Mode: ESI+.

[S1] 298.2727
95.088 <5>, 97.102 <5> (C7H13+), 103.076 <10> (C5H11O2+), 125.101 <5>, 221.224 <4> (C16H29+ (C2H7NO2 lost)), 239.236 <37> (C16H31O+ (C2H5NO lost)), 240.237 <7>, 257.246 <100> (C16H33O2+ (C2H3N lost)), 258.248 <25>, 275.257 <12>, 276.263 <5>
Which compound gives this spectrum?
Ion formula C18H36NO2+; adduct and structure open. Observed at 458 s.

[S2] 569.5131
95.084 <9> (C7H11+), 299.258 <100> (C18H35O3+), 300.256 <15>, 327.244 <6>, 327.288 <74> (C20H39O3+), 328.288 <17>, 551.502 <56> (C35H67O4+ (H2O lost)), 552.513 <17>
Which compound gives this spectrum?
Ion formula C35H69O5+; adduct and structure open. Class: Glycerolipids. Observed at 559 s.

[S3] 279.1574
102.052 <9>, 149.024 <100> (C8H5O3+), 167.025 <6>, 206.086 <15>, 223.100 <12>, 259.145 <17>
Which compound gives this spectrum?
C16H23O4+; most likely C16H22O4 as [M+H]+. No structure assigned. Class: Benzene and substituted derivatives. Observed at 376 s.
Ranked candidates for C16H22O4 [M+H]+: Dibutyl phthalate, CCCCOC(=O)c1ccccc1C(=O)OCCCC 0.34 | Diisobutyl phthalate, CC(C)COC(=O)c1ccccc1C(=O)OCC(C)C 0.05 | Octyl hydrogen phthalate, CCCCCCCCOC(=O)c1ccccc1C(=O)O 0.03 | other 0.58

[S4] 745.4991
109.988 <5>, 176.132 <10>, 194.955 <8>, 195.002 <100> (C3H9NaO6P+), 196.008 <27>, 230.146 <10>, 236.253 <12>, 257.987 <5>, 299.272 <8>, 382.234 <6>, 385.182 <9>, 406.329 <13>, 533.310 <7>, 539.084 <11>, 551.507 <15> (C35H67O4+), 552.503 <16>, 553.500 <10>, 553.530 <5> (C37H70NaO+), 573.467 <5>, 614.816 <6>, 745.496 <50> (C38H75NaO10P+ precursor)
What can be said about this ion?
Ion formula probably C38H75NaO10P+. Observed at 473 s.

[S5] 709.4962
95.084 <9> (C7H11+), 97.102 <7> (C7H13+), 230.948 <4>, 285.248 <7>, 299.252 <9>, 315.143 <5> (C15H23O7+), 397.222 <6>, 422.190 <5>, 435.248 <5> (C21H40O7P+), 437.196 <14>, 512.276 <5>, 537.412 <7>, 537.486 <100> (C34H65O4+), 538.437 <8>, 538.486 <22>, 539.488 <8>
What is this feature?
C37H74O10P+; most likely C37H73O10P as [M+H]+. No structure assigned. Observed at 452 s.

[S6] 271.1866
97.101 <29> (C7H13+), 128.122 <6>, 129.079 <5>, 254.254 <14>, 271.187 <100> (C13H28NaO4+ precursor)
Which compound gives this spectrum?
C13H28NaO4+; most likely C13H28O4 as [M+Na]+. No structure assigned. Another ion of the same compound would help confirm this. Observed at 264 s.

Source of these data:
Sample origin: Staphylococcus aureus
MS platform: maXis
Clinical group: atopic dermatitis
Material: bacterial isolate extract
Extract: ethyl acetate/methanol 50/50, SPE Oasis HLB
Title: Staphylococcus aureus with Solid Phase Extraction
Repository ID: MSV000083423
